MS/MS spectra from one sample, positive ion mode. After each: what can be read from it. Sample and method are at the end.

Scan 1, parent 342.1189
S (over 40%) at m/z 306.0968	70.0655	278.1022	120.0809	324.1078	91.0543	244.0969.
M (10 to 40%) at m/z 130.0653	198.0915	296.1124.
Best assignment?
C15H20NO8+; most likely C15H19NO8 as [M+H]+. No structure assigned. Likely class: Carboxylic acids and derivatives. Estimated probability 0.95. tR 8.2 min.
Peaks:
  70.0655 C4H8N+
  91.0543 C7H7+
  120.0809 C8H10N+
  130.0653 C9H8N+
  198.0915 C13H12NO+
  244.0969 C14H14NO3+
  278.1022 C14H16NO5+
  296.1124 C14H18NO6+
  306.0968 C15H16NO6+
  324.1078 C15H18NO7+
Ranked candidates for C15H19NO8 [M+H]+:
  O=C(O)C(Cc1ccccc1)NCC(=O)C(O)C(O)C(O)C(=O)O 13%
  O=C(O)C(Cc1ccccc1)NC(=O)C1OC(O)C(O)C(O)C1O (in silico) 11%
  other 76%

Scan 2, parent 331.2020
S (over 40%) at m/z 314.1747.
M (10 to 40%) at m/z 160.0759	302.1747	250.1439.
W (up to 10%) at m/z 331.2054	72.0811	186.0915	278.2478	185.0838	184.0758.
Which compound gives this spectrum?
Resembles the [M+NH4]+ spectrum of Piperine (O=C(C=CC=Cc1ccc2c(c1)OCO2)N1CCCCC1, m/z 303.1703); the precursor differs by +C2H4. (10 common, 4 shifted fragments) That gives C19H23NO3 ([M+NH4]+). Treat the relationship as a lead only. tR 8.2 min.
Peaks:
  160.0759 C10H10NO+
  184.0758 C12H10NO+
  186.0915 C12H12NO+
  302.1747 C18H24NO3+
  314.1747 C19H24NO3+
  331.2054 C19H27N2O3+ precursor

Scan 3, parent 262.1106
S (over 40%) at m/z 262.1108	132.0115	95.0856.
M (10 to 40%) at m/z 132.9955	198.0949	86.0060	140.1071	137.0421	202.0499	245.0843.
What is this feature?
C11H20NO4S+; most likely C11H19NO4S as [M+H]+. No structure assigned. Likely class: Carboxylic acids and derivatives. Estimated probability 0.92. tR 8.2 min.
Peaks:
  86.0060 C3H4NS+
  95.0856 C7H11+
  132.0115 C4H6NO2S+
  132.9955 C4H5O3S+
  137.0421 C8H9S+
  140.1071 C8H14NO+
  198.0949 C10H16NOS+
  245.0843 C11H17O4S+
  262.1108 C11H20NO4S+ precursor
Ranked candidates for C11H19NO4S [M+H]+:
  O=C(O)CCCCCCC1NC(C(=O)O)CS1 (in silico) 18%
  other 82%

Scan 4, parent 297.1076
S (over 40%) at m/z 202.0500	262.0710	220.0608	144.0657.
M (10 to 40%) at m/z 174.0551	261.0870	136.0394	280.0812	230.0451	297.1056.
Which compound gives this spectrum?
C13H17N2O6+; most likely C13H16N2O6 as [M+H]+. No structure assigned. Likely class: Carboxylic acids and derivatives. Estimated probability 0.91. tR 8.2 min.
Peaks:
  136.0394 C7H6NO2+
  144.0657 C6H10NO3+
  174.0551 C10H8NO2+
  202.0500 C11H8NO3+
  220.0608 C11H10NO4+
  230.0451 C12H8NO4+
  261.0870 C13H13N2O4+
  262.0710 C13H12NO5+
  280.0812 C13H14NO6+
  297.1056 C13H17N2O6+ precursor
Ranked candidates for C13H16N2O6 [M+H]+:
  COC(=O)C(CCC(N)=O)Nc1c(O)cccc1C(=O)O (in silico) 8%
  COC(=O)C(N)CCC(=O)Nc1ccc(O)c(C(=O)O)c1 3%
  other 89%

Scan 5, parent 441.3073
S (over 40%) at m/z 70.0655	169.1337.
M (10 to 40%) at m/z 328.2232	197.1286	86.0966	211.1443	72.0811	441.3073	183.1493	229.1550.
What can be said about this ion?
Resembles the [M+H]+ spectrum of diprotin A (CCC(C)C(N)C(=O)N1CCCC1C(=O)NC(C(=O)O)C(C)CC, m/z 342.2387); the precursor differs by +C5H9NO. (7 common, 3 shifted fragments) Ion C22H41N4O5+, neutral C22H40N4O5. The link is tentative. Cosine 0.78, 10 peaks. tR 8.3 min.
Peaks:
  70.0655 C4H8N+
  72.0811 C4H10N+
  86.0966 C5H12N+
  169.1337 C9H17N2O+
  183.1493 C10H19N2O+
  197.1286 C10H17N2O2+
  211.1443 C11H19N2O2+
  229.1550 C11H21N2O3+
  328.2232 C16H30N3O4+
  441.3073 C22H41N4O5+ precursor

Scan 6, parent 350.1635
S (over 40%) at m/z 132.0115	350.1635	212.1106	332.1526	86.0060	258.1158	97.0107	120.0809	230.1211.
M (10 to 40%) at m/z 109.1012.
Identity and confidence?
C15H28NO6S+; most likely C15H27NO6S as [M+H]+. No structure assigned. Estimated probability 0.90. tR 8.3 min.
Peaks:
  86.0060 C3H4NS+
  97.0107 C5H5S+
  109.1012 C8H13+
  120.0809 C8H10N+
  132.0115 C4H6NO2S+
  212.1106 C11H18NOS+
  230.1211 C11H20NO2S+
  258.1158 C12H20NO3S+
  332.1526 C15H26NO5S+
  350.1635 C15H28NO6S+ precursor
Ranked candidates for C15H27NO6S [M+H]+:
  O=C(CCCCCCCC1NC(C(=O)O)CS1)OCC(O)CO (in silico) 21%
  other 79%

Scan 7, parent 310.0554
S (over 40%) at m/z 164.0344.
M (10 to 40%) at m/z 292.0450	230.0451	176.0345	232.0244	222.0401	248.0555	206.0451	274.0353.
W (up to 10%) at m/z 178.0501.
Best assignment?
Composition C13H12NO8+; not identified further. Estimated probability 0.91. tR 8.3 min.
Peaks:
  164.0344 C8H6NO3+
  176.0345 C9H6NO3+
  178.0501 C9H8NO3+
  206.0451 C10H8NO4+
  222.0401 C10H8NO5+
  230.0451 C12H8NO4+
  232.0244 C11H6NO5+
  248.0555 C12H10NO5+
  274.0353 C13H8NO6+
  292.0450 C13H10NO7+

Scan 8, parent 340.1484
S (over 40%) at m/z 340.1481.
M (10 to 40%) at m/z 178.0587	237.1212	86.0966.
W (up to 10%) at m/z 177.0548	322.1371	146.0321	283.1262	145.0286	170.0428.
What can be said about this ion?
C13H23N3NaO6+; most likely C13H23N3O6 as [M+Na]+. No structure assigned. Estimated probability 1.00. tR 8.3 min.
Peaks:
  86.0966 C5H12N+
  145.0286 C9H5O2+
  146.0321 C5H5N3NaO+
  170.0428 C5H9NNaO4+
  177.0548 C10H9O3+
  178.0587 C6H9N3NaO2+
  237.1212 C10H18N2NaO3+
  283.1262 C11H20N2NaO5+
  322.1371 C13H21N3NaO5+
  340.1481 C13H23N3NaO6+ precursor

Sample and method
Source: Solanum lycopersicum
MS platform: Q Exactive
Extract: methanol-water (1:1)
Material: Seed
Method: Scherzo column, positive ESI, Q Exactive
Project: Tomato Endophyte Positive Mode
